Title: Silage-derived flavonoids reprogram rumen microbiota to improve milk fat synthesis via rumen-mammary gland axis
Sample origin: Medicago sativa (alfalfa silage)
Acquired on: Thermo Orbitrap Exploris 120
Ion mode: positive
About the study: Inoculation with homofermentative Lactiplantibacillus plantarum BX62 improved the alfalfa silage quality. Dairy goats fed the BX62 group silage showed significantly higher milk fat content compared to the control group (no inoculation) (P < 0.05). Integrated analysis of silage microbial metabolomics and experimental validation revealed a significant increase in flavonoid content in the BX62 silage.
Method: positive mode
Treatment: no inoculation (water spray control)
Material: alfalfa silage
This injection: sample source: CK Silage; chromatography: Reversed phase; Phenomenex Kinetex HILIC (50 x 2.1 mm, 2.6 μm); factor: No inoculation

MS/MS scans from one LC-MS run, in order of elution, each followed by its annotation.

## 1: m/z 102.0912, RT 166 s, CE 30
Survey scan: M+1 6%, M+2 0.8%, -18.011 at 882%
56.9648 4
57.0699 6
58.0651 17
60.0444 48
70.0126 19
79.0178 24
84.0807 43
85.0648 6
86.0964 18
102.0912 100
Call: The ion is C5H12NO+.
Annotated peaks: m/z 102.0912 precursor; m/z 85.0648 C5H9O+; m/z 84.0807 C5H10N+; m/z 60.0444 C2H6NO+; m/z 58.0651 C3H8N+; m/z 57.0699 C4H9+

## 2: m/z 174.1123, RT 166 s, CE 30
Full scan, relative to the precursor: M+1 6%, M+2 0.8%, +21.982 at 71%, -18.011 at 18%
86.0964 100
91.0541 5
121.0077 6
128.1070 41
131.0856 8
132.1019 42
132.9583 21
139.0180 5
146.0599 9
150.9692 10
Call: Likely formula C8H15NO3 ([M+H]+, ion C8H16NO3+). Class: Carboxylic acids and derivatives.
Candidates for C8H15NO3 [M+H]+, with the chance of each: N-acetyl-l-leucine, CC(=O)NC(CC(C)C)C(=O)O, p=23%; N-Acetyl-allo-isoleucine, CCC(C)C(NC(C)=O)C(=O)O, p=12%; N-acetyl-d-norleucine, CCCCC(NC(C)=O)C(=O)O, p=10%; not listed, p=55%
Annotated peaks: m/z 132.1019 C6H14NO2+; m/z 128.1070 C7H14NO+; m/z 91.0541 C7H7+; m/z 86.0964 C5H12N+

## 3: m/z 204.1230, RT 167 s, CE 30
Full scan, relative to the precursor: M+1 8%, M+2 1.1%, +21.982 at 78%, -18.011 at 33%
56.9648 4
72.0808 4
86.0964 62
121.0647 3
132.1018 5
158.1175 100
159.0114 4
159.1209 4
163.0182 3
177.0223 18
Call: The ion is C9H18NO4+.
Annotated peaks: m/z 158.1175 C8H16NO2+; m/z 132.1018 C6H14NO2+; m/z 86.0964 C5H12N+; m/z 72.0808 C4H10N+

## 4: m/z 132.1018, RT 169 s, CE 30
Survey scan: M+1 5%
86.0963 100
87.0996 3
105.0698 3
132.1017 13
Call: The ion is C6H14NO2+. Class: Carboxylic acids and derivatives.
Annotated peaks: m/z 132.1017 precursor; m/z 86.0963 C5H12N+

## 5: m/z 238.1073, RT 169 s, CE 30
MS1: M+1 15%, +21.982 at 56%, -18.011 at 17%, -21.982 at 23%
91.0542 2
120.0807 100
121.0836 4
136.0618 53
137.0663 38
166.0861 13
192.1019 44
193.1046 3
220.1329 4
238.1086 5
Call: Likely formula C12H15NO4 ([M+H]+, ion C12H16NO4+). Class: Carboxylic acids and derivatives.
Candidates for C12H15NO4 [M+H]+, with the chance of each: N-lactoyl-phenylalanine, CC(O)C(=O)NC(Cc1ccccc1)C(=O)O, p=27%; not listed, p=73%
Annotated peaks: m/z 238.1086 precursor; m/z 192.1019 C11H14NO2+; m/z 166.0861 C9H12NO2+; m/z 120.0807 C8H10N+

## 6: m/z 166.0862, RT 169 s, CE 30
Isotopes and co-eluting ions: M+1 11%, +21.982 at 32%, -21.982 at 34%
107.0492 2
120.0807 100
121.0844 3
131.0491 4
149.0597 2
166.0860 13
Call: Level 2: Phenylalanine | C9H11NO2 | [M+H]+ | NC(Cc1ccccc1)C(=O)O.
Annotated peaks: m/z 166.0860 precursor; m/z 149.0597 C9H9O2+; m/z 131.0491 C9H7O+; m/z 120.0807 C8H10N+; m/z 107.0492 C7H7O+

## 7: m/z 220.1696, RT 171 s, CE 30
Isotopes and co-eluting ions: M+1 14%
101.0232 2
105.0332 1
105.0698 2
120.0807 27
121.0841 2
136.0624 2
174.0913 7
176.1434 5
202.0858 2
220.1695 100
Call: The ion is C14H22NO+.
Annotated peaks: m/z 220.1695 precursor; m/z 176.1434 C12H18N+; m/z 120.0807 C8H10N+; m/z 105.0698 C8H9+; m/z 105.0332 C7H5O+

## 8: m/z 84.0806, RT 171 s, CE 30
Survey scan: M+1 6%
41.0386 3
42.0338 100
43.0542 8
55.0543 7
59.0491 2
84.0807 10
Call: The ion is C5H10N+.
Annotated peaks: m/z 84.0807 precursor; m/z 55.0543 C4H7+; m/z 43.0542 C3H7+; m/z 42.0338 C2H4N+

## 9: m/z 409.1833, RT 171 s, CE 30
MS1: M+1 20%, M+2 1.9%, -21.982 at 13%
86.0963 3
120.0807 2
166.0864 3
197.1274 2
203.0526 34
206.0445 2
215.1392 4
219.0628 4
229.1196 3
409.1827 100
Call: Likely formula C19H30O8 ([M+Na]+, ion C19H30NaO8+).
Annotated peaks: m/z 409.1827 precursor; m/z 229.1196 C13H18NaO2+; m/z 219.0628 C10H12NaO4+; m/z 203.0526 C6H12NaO6+

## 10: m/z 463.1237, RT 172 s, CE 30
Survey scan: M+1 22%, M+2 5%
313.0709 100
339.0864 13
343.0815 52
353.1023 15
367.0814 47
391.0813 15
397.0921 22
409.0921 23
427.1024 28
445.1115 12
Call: The ion is C22H23O11+.
Annotated peaks: m/z 427.1024 C22H19O9+; m/z 409.0921 C22H17O8+; m/z 397.0921 C21H17O8+; m/z 391.0813 C22H15O7+; m/z 367.0814 C20H15O7+; m/z 353.1023 C20H17O6+; m/z 343.0815 C18H15O7+; m/z 339.0864 C19H15O6+; m/z 313.0709 C17H13O6+

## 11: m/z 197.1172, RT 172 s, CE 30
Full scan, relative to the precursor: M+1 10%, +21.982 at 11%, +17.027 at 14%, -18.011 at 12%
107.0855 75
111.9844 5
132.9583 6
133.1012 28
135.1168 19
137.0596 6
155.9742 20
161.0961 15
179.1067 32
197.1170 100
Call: Tentative: Loliolide (C11H16O3, [M+H]+), CC1(C)CC(O)CC2(C)OC(=O)C=C12, or a close isomer.
Annotated peaks: m/z 197.1170 precursor; m/z 179.1067 C11H15O2+; m/z 161.0961 C11H13O+; m/z 137.0596 C8H9O2+; m/z 135.1168 C10H15+; m/z 133.1012 C10H13+; m/z 107.0855 C8H11+

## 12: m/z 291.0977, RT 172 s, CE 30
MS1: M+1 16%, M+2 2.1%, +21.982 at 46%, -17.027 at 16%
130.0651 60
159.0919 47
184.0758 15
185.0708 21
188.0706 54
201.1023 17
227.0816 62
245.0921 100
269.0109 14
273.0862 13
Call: The ion is C14H15N2O5+.
Annotated peaks: m/z 273.0862 C14H13N2O4+; m/z 245.0921 C13H13N2O3+; m/z 227.0816 C13H11N2O2+; m/z 201.1023 C12H13N2O+; m/z 188.0706 C11H10NO2+; m/z 185.0708 C11H9N2O+; m/z 184.0758 C12H10NO+; m/z 159.0919 C10H11N2+; m/z 130.0651 C9H8N+

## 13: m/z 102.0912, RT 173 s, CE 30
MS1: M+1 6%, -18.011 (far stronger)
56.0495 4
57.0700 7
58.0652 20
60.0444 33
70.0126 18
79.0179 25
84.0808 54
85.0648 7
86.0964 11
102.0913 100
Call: The ion is C5H12NO+.
Annotated peaks: m/z 102.0913 precursor; m/z 85.0648 C5H9O+; m/z 84.0808 C5H10N+; m/z 60.0444 C2H6NO+; m/z 58.0652 C3H8N+; m/z 57.0700 C4H9+; m/z 56.0495 C3H6N+

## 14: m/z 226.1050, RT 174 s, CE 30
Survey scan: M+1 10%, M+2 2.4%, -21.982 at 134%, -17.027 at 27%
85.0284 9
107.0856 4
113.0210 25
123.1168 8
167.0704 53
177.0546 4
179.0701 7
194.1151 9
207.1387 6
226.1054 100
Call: Likely formula C9H17NO4 ([M+Na]+, ion C9H17NNaO4+). Another ion of the same compound would help confirm this.
Annotated peaks: m/z 226.1054 precursor; m/z 167.0704 C9H11O3+; m/z 123.1168 C9H15+; m/z 113.0210 C3H6NaO3+; m/z 107.0856 C8H11+; m/z 85.0284 C4H5O2+

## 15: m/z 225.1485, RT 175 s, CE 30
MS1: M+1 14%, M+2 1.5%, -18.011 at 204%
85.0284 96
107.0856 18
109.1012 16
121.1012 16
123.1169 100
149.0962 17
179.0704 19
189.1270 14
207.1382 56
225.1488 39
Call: The ion is C13H21O3+.
Annotated peaks: m/z 225.1488 precursor; m/z 207.1382 C13H19O2+; m/z 189.1270 C13H17O+; m/z 149.0962 C10H13O+; m/z 123.1169 C9H15+; m/z 121.1012 C9H13+; m/z 109.1012 C8H13+; m/z 107.0856 C8H11+; m/z 85.0284 C4H5O2+

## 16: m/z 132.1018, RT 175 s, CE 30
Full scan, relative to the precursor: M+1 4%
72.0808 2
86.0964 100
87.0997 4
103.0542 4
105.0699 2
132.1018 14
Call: Likely formula C6H13NO2 ([M+H]+, ion C6H14NO2+).
Candidates for C6H13NO2 [M+H]+, with the chance of each: 2-(propylamino)propanoic acid, CCCNC(C)C(=O)O, p=7%; Leucine, CC(C)CC(N)C(=O)O, p=7%; not listed, p=86%
Annotated peaks: m/z 132.1018 precursor; m/z 86.0964 C5H12N+

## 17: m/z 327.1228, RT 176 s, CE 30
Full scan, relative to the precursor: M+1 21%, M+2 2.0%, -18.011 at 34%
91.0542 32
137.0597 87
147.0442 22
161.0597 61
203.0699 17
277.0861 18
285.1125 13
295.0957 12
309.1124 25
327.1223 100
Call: The ion is C19H19O5+.
Annotated peaks: m/z 327.1223 precursor; m/z 309.1124 C19H17O4+; m/z 295.0957 C18H15O4+; m/z 285.1125 C17H17O4+; m/z 277.0861 C18H13O3+; m/z 203.0699 C12H11O3+; m/z 161.0597 C10H9O2+; m/z 147.0442 C9H7O2+; m/z 137.0597 C8H9O2+; m/z 91.0542 C7H7+

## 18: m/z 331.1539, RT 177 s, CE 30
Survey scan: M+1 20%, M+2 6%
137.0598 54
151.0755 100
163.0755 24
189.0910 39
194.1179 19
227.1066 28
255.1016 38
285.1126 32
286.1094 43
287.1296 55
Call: Likely formula C19H22O5 ([M+H]+, ion C19H23O5+).
Annotated peaks: m/z 285.1126 C17H17O4+; m/z 255.1016 C16H15O3+; m/z 227.1066 C15H15O2+; m/z 189.0910 C12H13O2+; m/z 163.0755 C10H11O2+; m/z 151.0755 C9H11O2+; m/z 137.0598 C8H9O2+

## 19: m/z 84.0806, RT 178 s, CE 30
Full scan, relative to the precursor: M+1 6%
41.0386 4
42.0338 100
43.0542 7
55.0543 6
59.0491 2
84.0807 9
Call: The ion is C5H10N+.
Annotated peaks: m/z 84.0807 precursor; m/z 55.0543 C4H7+; m/z 43.0542 C3H7+; m/z 42.0338 C2H4N+

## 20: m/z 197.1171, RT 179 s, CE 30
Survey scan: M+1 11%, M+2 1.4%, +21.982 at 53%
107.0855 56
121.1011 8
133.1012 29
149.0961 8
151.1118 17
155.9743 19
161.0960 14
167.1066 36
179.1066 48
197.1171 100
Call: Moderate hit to Loliolide, CC1(C)CC(O)CC2(C)OC(=O)C=C12; C11H16O3 as [M+H]+. The formula is firmer than the structure.
Annotated peaks: m/z 197.1171 precursor; m/z 179.1066 C11H15O2+; m/z 161.0960 C11H13O+; m/z 151.1118 C10H15O+; m/z 133.1012 C10H13+; m/z 107.0855 C8H11+

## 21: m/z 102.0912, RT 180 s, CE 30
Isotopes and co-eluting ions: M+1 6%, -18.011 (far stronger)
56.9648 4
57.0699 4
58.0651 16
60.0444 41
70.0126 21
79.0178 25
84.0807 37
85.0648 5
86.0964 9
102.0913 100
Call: The ion is C5H12NO+. Possibly formed in the source.
Annotated peaks: m/z 102.0913 precursor; m/z 85.0648 C5H9O+; m/z 84.0807 C5H10N+; m/z 60.0444 C2H6NO+; m/z 58.0651 C3H8N+; m/z 57.0699 C4H9+

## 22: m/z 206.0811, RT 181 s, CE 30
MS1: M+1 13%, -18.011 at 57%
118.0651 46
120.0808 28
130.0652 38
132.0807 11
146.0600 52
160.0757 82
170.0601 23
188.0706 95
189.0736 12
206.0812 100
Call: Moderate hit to Indolelactic acid, O=C(O)C(O)Cc1c[nH]c2ccccc12; C11H11NO3 as [M+H]+. The formula is firmer than the structure.
Annotated peaks: m/z 206.0812 precursor; m/z 188.0706 C11H10NO2+; m/z 170.0601 C11H8NO+; m/z 160.0757 C10H10NO+; m/z 146.0600 C9H8NO+; m/z 132.0807 C9H10N+; m/z 130.0652 C9H8N+; m/z 118.0651 C8H8N+

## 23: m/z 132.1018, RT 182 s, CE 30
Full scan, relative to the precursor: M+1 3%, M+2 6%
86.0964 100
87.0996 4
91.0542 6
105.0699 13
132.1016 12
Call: Likely formula C6H13NO2 ([M+H]+, ion C6H14NO2+).
Candidates for C6H13NO2 [M+H]+, with the chance of each: Leucine, CC(C)CC(N)C(=O)O, p=15%; Isoleucine, CCC(C)C(N)C(=O)O, p=4%; Norleucine, CCCCC(N)C(=O)O, p=4%; not listed, p=77%
Annotated peaks: m/z 132.1016 precursor; m/z 86.0964 C5H12N+

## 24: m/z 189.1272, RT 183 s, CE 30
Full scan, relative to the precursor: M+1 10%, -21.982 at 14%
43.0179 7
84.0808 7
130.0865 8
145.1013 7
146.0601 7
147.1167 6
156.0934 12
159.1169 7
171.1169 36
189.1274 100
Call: Formula only (level 4): ion C13H17O+; adduct uncertain.
Annotated peaks: m/z 189.1274 precursor; m/z 171.1169 C13H15+; m/z 159.1169 C12H15+; m/z 156.0934 C12H12+•; m/z 147.1167 C11H15+; m/z 145.1013 C11H13+; m/z 43.0179 C2H3O+

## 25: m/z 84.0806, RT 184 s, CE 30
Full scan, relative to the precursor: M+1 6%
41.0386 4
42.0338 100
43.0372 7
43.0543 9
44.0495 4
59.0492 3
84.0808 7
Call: The ion is C5H10N+.
Annotated peaks: m/z 84.0808 precursor; m/z 44.0495 C2H6N+; m/z 43.0543 C3H7+; m/z 42.0338 C2H4N+; m/z 41.0386 C3H5+

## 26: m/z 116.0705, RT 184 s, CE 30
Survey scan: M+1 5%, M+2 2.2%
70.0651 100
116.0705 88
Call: The ion is C5H10NO2+. Possibly formed in the source.
Annotated peaks: m/z 116.0705 precursor; m/z 70.0651 C4H8N+

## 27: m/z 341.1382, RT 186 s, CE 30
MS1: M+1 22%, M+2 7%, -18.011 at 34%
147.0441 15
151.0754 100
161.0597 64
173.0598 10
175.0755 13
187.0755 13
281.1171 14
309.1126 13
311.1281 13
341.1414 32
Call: The ion is C20H21O5+.
Annotated peaks: m/z 341.1414 precursor; m/z 311.1281 C19H19O4+; m/z 309.1126 C19H17O4+; m/z 281.1171 C18H17O3+; m/z 187.0755 C12H11O2+; m/z 175.0755 C11H11O2+; m/z 173.0598 C11H9O2+; m/z 161.0597 C10H9O2+; m/z 151.0754 C9H11O2+; m/z 147.0441 C9H7O2+

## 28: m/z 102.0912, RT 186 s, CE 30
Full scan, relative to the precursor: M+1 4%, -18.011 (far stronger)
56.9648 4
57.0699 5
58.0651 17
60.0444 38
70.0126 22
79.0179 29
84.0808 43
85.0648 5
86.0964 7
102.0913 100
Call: The ion is C5H12NO+. Possibly formed in the source.
Annotated peaks: m/z 102.0913 precursor; m/z 85.0648 C5H9O+; m/z 84.0808 C5H10N+; m/z 60.0444 C2H6NO+; m/z 58.0651 C3H8N+; m/z 57.0699 C4H9+

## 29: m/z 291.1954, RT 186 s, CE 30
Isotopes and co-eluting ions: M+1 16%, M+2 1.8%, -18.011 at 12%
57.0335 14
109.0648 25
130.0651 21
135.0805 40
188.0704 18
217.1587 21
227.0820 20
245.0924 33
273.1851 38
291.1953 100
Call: The ion is C18H27O3+.
Annotated peaks: m/z 291.1953 precursor; m/z 273.1851 C18H25O2+; m/z 217.1587 C15H21O+; m/z 135.0805 C9H11O+; m/z 109.0648 C7H9O+; m/z 57.0335 C3H5O+

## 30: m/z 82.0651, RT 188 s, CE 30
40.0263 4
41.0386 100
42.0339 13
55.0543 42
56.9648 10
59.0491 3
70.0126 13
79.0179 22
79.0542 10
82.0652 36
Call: The ion is C5H8N+.
Annotated peaks: m/z 82.0652 precursor; m/z 55.0543 C4H7+; m/z 42.0339 C2H4N+; m/z 41.0386 C3H5+
